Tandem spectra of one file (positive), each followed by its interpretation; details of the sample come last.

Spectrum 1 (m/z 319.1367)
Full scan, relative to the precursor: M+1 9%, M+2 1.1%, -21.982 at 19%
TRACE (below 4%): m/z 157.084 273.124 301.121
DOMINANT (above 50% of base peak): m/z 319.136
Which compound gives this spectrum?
Likely formula C12H24O8 ([M+Na]+, ion C12H24NaO8+). Confidence 0.98. Retention time: 4.2 min. CE 30.
Peak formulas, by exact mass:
- 319.136 C12H24NaO8+ (precursor)
- 157.084 C6H14NaO3+

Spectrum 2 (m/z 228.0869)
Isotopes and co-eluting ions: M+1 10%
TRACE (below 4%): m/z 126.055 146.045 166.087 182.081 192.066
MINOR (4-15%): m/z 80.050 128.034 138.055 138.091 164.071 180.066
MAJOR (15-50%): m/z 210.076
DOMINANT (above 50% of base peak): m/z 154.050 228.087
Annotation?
Composition C10H14NO5+; not identified further. Confidence 0.99. Retention time: 3.6 min. CE 30.
Peak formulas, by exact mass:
- 228.087 C10H14NO5+ (precursor)
- 210.076 C10H12NO4+ (H2O lost)
- 180.066 C9H10NO3+ (CH4O2 lost)
- 164.071 C9H10NO2+ (CH2O2 + H2O lost)
- 154.050 C7H8NO3+ (C3H6O2 lost)
- 138.091 C8H12NO+ (C2H2O4 lost)
- 138.055 C7H8NO2+ (C3H6O3 lost)
- 128.034 C5H6NO3+
- 80.050 C5H6N+

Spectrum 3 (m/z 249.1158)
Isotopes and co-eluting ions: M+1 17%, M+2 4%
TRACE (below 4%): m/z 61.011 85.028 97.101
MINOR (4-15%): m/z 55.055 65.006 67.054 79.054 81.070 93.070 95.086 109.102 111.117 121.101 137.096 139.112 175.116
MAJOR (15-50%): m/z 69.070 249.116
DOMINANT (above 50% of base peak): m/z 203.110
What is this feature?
Likely formula C11H20O4S ([M+H]+, ion C11H21O4S+). Confidence 0.89. Retention time: 5.2 min. CE 30.
Peak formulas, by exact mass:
- 249.116 C11H21O4S+ (precursor)
- 203.110 C10H19O2S+ (CH2O2 lost)
- 175.116 C9H19OS+ (C2H2O3 lost)
- 139.112 C9H15O+
- 137.096 C9H13O+
- 121.101 C9H13+
- 111.117 C8H15+
- 109.102 C8H13+
- 95.086 C7H11+
- 93.070 C7H9+
- 81.070 C6H9+
- 79.054 C6H7+
- 69.070 C5H9+
- 67.054 C5H7+
- 65.006 CH5OS+
- 55.055 C4H7+

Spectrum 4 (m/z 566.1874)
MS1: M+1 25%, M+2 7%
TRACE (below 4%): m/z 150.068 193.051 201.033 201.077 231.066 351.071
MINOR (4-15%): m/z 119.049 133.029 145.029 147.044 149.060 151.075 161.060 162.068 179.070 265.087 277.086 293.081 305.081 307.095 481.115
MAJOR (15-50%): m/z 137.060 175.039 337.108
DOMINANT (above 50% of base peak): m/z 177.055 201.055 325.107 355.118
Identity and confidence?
Likely formula C26H28O13 ([M+NH4]+, ion C26H32NO13+). Confidence 0.99. Retention time: 4.4 min. CE 30.
Peak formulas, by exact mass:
- 481.115 C25H21O10+ (CH11NO3 lost)
- 355.118 C20H19O6+
- 337.108 C20H17O5+
- 325.107 C19H17O5+
- 305.081 C19H13O4+
- 293.081 C18H13O4+
- 277.086 C18H13O3+
- 265.087 C17H13O3+
- 201.055 C12H9O3+
- 179.070 C10H11O3+
- 177.055 C10H9O3+
- 175.039 C10H7O3+
- 162.068 C10H10O2+•
- 161.060 C10H9O2+
- 151.075 C9H11O2+
- 149.060 C9H9O2+
- 147.044 C9H7O2+
- 145.029 C9H5O2+
- 137.060 C8H9O2+
- 133.029 C8H5O2+
- 119.049 C8H7O+

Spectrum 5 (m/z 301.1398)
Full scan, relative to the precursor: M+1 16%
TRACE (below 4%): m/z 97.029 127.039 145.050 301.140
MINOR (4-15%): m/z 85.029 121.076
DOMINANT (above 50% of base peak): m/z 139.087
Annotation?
Likely formula C13H20N2O6 ([M+H]+, ion C13H21N2O6+). Confidence 0.98. Retention time: 5.2 min. CE 30.
Peak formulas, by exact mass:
- 301.140 C13H21N2O6+ (precursor)
- 139.087 C7H11N2O+
- 121.076 C7H9N2+
- 85.029 C4H5O2+

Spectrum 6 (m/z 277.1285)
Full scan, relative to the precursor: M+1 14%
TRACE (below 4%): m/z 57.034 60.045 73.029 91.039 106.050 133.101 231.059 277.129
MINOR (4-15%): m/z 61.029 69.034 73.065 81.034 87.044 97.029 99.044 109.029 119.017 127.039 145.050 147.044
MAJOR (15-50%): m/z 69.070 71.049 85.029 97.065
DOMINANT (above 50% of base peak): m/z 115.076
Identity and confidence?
Composition C12H21O7+; not identified further. Confidence 1.00. Retention time: 5.9 min. CE 30.
Peak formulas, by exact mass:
- 277.129 C12H21O7+ (precursor)
- 147.044 C9H7O2+
- 145.050 C6H9O4+
- 127.039 C6H7O3+
- 115.076 C6H11O2+
- 109.029 C6H5O2+
- 99.044 C5H7O2+
- 97.065 C6H9O+
- 97.029 C5H5O2+
- 87.044 C4H7O2+
- 85.029 C4H5O2+
- 81.034 C5H5O+
- 73.065 C4H9O+
- 71.049 C4H7O+
- 69.070 C5H9+
- 69.034 C4H5O+
- 61.029 C2H5O2+

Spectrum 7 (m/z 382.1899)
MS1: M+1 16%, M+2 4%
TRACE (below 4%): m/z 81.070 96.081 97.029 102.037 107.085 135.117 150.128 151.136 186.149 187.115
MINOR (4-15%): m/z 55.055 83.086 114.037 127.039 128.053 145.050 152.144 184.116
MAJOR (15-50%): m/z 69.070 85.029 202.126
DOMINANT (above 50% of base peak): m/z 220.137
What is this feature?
Composition C16H32NO7S+; not identified further. Confidence 0.99. Retention time: 5.9 min. CE 30.
Peak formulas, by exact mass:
- 220.137 C10H22NO2S+
- 202.126 C10H20NOS+
- 184.116 C10H18NS+
- 152.144 C10H18N+
- 145.050 C6H9O4+
- 128.053 C6H10NS+
- 127.039 C6H7O3+
- 114.037 C5H8NS+
- 85.029 C4H5O2+
- 83.086 C6H11+
- 69.070 C5H9+
- 55.055 C4H7+

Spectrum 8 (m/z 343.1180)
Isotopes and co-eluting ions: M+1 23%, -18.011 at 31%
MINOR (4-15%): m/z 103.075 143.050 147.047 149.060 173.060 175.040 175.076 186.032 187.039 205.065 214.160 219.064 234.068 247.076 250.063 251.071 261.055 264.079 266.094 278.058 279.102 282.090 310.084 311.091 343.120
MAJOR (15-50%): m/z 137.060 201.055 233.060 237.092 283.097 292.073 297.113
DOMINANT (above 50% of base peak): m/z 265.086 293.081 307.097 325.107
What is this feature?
Composition C19H19O6+; not identified further. Confidence 1.00. Retention time: 3.6 min. CE 30.
Peak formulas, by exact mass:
- 343.120 C19H19O6+ (precursor)
- 325.107 C19H17O5+ (H2O lost)
- 310.084 C18H14O5+•
- 307.097 C19H15O4+ (2 H2O lost)
- 297.113 C18H17O4+ (CH2O2 lost)
- 293.081 C18H13O4+ (CH6O2 lost)
- 292.073 C18H12O4+•
- 283.097 C17H15O4+ (C2H4O2 lost)
- 279.102 C18H15O3+ (CH2O2 + H2O lost)
- 278.058 C17H10O4+•
- 265.086 C17H13O3+ (C2H6O3 lost)
- 261.055 C17H9O3+ (C2H10O3 lost)
- 251.071 C16H11O3+ (C3H8O3 lost)
- 250.063 C16H10O3+•
- 247.076 C17H11O2+ (C2H8O4 lost)
- 237.092 C16H13O2+
- 233.060 C16H9O2+
- 205.065 C15H9O+
- 201.055 C12H9O3+
- 187.039 C11H7O3+
- 175.076 C11H11O2+
- 175.040 C10H7O3+
- 173.060 C11H9O2+
- 149.060 C9H9O2+
- 143.050 C10H7O+
- 137.060 C8H9O2+
- 103.075 C5H11O2+

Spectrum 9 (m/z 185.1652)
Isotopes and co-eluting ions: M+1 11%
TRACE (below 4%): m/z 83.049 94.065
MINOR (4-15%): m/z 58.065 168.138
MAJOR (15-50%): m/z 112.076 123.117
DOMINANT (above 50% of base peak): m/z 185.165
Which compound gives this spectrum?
Composition C10H21N2O+; not identified further. Confidence 1.00. Retention time: 5.6 min. CE 30.
Peak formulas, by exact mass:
- 185.165 C10H21N2O+ (precursor)
- 168.138 C10H18NO+ (NH3 lost)
- 123.117 C9H15+ (CH6N2O lost)
- 112.076 C6H10NO+ (C4H11N lost)
- 58.065 C3H8N+

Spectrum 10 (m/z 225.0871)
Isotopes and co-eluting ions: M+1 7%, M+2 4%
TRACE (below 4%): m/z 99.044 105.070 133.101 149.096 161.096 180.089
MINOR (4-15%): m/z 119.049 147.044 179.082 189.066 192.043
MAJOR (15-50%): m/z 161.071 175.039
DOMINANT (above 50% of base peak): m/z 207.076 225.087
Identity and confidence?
Likely formula C10H12N2O4 ([M+H]+, ion C10H13N2O4+). Confidence 0.84. Retention time: 4.2 min. CE 30.
Structure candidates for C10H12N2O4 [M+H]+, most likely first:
- 3-[5-(2-carboxyethyl)pyrazin-2-yl]propanoic acid, O=C(O)CCc1cnc(CCC(=O)O)cn1 0.35
- not listed 0.65
Peak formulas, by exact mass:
- 225.087 C10H13N2O4+ (precursor)
- 207.076 C10H11N2O3+ (H2O lost)
- 189.066 C10H9N2O2+ (2 H2O lost)
- 179.082 C9H11N2O2+ (CH2O2 lost)
- 161.071 C9H9N2O+ (CH2O2 + H2O lost)
- 147.044 C9H7O2+ (CH6N2O2 lost)
- 119.049 C8H7O+

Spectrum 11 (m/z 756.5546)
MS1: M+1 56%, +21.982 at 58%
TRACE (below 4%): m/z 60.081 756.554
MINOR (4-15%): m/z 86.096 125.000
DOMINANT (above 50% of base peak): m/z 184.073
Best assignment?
Fragments are those of a phosphatidylcholine. Mass fits PC 34:3, C42H78NO8P, as [M+H]+. Retention time: 3.5 min. CE 30.
Peak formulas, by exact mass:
- 756.554 C42H79NO8P+ (precursor)
- 184.073 C5H15NO4P+
- 125.000 C2H6O4P+
- 86.096 C5H12N+

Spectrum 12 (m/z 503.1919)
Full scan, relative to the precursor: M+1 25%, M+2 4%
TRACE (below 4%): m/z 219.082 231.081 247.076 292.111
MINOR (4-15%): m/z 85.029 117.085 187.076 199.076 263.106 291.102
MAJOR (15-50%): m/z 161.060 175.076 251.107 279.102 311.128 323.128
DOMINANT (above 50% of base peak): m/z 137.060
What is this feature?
Composition C26H31O10+; not identified further. Confidence 1.00. Retention time: 4.8 min. CE 30.
Peak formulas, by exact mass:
- 323.128 C20H19O4+
- 311.128 C19H19O4+
- 291.102 C19H15O3+
- 279.102 C18H15O3+
- 263.106 C18H15O2+
- 251.107 C17H15O2+
- 199.076 C13H11O2+
- 187.076 C12H11O2+
- 175.076 C11H11O2+
- 161.060 C10H9O2+
- 137.060 C8H9O2+
- 85.029 C4H5O2+

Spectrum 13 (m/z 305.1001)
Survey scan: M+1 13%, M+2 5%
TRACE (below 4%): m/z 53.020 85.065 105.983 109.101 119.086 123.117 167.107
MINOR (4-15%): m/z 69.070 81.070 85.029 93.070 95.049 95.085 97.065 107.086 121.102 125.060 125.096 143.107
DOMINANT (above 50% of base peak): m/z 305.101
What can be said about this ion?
Likely formula C11H22O7 ([M+K]+, ion C11H22KO7+). Class: Fatty Acyls. This ion alone may not settle the call. Confidence 0.92. Retention time: 4.6 min. CE 30.
Peak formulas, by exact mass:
- 305.101 C11H22KO7+ (precursor)
- 167.107 C10H15O2+
- 143.107 C8H15O2+
- 125.096 C8H13O+
- 125.060 C7H9O2+
- 123.117 C9H15+
- 121.102 C9H13+
- 119.086 C9H11+
- 109.101 C8H13+
- 107.086 C8H11+
- 97.065 C6H9O+
- 95.085 C7H11+
- 95.049 C6H7O+
- 93.070 C7H9+
- 85.065 C5H9O+
- 85.029 C4H5O2+
- 81.070 C6H9+
- 69.070 C5H9+

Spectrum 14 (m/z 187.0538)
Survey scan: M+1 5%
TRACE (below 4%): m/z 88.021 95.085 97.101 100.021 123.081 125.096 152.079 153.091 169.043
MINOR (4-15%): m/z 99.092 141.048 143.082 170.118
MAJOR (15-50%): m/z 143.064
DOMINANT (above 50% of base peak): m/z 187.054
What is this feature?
Likely formula C7H10N2O2S ([M+H]+, ion C7H11N2O2S+). Confidence 0.92. Retention time: 3.9 min. CE 30.
Peak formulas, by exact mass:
- 187.054 C7H11N2O2S+ (precursor)
- 169.043 C7H9N2OS+ (H2O lost)
- 143.082 C6H11N2O2+ (CS lost)
- 143.064 C6H11N2S+ (CO2 lost)
- 141.048 C6H9N2S+ (CH2O2 lost)
- 99.092 C5H11N2+ (C2O2S lost)
- 95.085 C7H11+ (N2O2S lost)
- 88.021 C3H6NS+ (C4H5NO2 lost)

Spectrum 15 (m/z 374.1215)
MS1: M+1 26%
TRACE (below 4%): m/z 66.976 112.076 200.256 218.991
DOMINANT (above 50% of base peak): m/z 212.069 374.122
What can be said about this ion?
Likely formula C14H25NO8 ([M+K]+, ion C14H25KNO8+). Class: Carboxylic acids and derivatives. This ion alone may not settle the call. Confidence 0.92. Retention time: 3.9 min. CE 30.
Peak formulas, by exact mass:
- 374.122 C14H25KNO8+ (precursor)
- 212.069 C8H15KNO3+

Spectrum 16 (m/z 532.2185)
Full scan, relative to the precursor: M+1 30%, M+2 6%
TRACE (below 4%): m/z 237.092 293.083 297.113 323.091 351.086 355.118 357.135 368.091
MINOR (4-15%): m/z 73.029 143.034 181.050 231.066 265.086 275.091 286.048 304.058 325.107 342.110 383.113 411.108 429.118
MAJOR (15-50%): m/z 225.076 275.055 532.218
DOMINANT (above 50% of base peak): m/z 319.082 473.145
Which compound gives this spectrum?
Ion formula probably C27H34NO10+. Confidence 0.80. Retention time: 5.5 min. CE 30.
Peak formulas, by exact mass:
- 532.218 C27H34NO10+ (precursor)
- 473.145 C24H25O10+ (C3H9N lost)
- 429.118 C22H21O9+
- 383.113 C21H19O7+
- 325.107 C19H17O5+
- 319.082 C16H15O7+
- 275.091 C15H15O5+
- 275.055 C14H11O6+
- 265.086 C17H13O3+
- 231.066 C13H11O4+
- 225.076 C11H13O5+
- 181.050 C9H9O4+
- 143.034 C6H7O4+
- 73.029 C3H5O2+

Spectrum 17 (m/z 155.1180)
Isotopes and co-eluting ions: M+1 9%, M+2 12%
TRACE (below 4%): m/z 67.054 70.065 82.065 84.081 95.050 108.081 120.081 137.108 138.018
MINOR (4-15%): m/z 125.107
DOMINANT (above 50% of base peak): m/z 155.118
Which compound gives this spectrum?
Composition C8H15N2O+; not identified further. Confidence 1.00. Retention time: 5.8 min. CE 30.
Peak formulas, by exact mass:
- 155.118 C8H15N2O+ (precursor)
- 137.108 C8H13N2+ (H2O lost)
- 125.107 C7H13N2+ (CH2O lost)
- 120.081 C8H10N+ (H2O + NH3 lost)
- 108.081 C7H10N+ (CH5NO lost)
- 95.050 C6H7O+ (C2H8N2 lost)
- 84.081 C5H10N+ (C3H5NO lost)
- 82.065 C5H8N+ (C3H7NO lost)
- 70.065 C4H8N+ (C4H7NO lost)
- 67.054 C5H7+ (C3H8N2O lost)

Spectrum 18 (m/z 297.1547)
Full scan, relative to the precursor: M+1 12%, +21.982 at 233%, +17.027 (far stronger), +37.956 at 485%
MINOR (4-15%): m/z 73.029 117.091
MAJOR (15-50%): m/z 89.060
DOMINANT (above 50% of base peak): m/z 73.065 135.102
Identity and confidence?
Likely formula C12H24O8 ([M+H]+, ion C12H25O8+). Confidence 0.99. Retention time: 4.2 min. CE 30.
Structure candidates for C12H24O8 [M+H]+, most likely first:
- CCOCCOCCOC1OC(CO)C(O)C(O)C1O (in silico) 0.15
- not listed 0.85
Peak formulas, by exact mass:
- 135.102 C6H15O3+
- 117.091 C6H13O2+
- 89.060 C4H9O2+
- 73.065 C4H9O+
- 73.029 C3H5O2+

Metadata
Organism: Arabidopsis thaliana
Mass spectrometer: Thermo Q Exactive HF hybrid Orbitrap
Material: plant tissue
Method: HILIC amide, positive mode
Study: Arabidopsis Nit1 knockout metabolomics
